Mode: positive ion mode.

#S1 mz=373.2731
**50-100%** 107.0852 [C8H11+] 119.0853 [C9H11+] 133.1009 [C10H13+] 145.1033 147.1159 [C11H15+] 157.1015 [C12H13+] 159.1164 [C12H15+] 161.1319 [C12H17+] 355.2604 [C24H35O2+]
**15-50%** 105.0685 [C8H9+] 173.1327 [C13H17+] 175.1114 [C12H15O+] 199.1465 [C15H19+] 213.1625 [C16H21+]
Interpretation: Composition C24H37O3+; not identified further. Likely class: Steroids and steroid derivatives. (p = 0.99). Retention time: 4.8 min.

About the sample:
Listed for the study as a whole: Homo sapiens, Rattus norvegicus
MS platform: maXis
Preparation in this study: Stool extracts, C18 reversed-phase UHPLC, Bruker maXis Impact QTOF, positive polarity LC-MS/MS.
Material: stool
Method: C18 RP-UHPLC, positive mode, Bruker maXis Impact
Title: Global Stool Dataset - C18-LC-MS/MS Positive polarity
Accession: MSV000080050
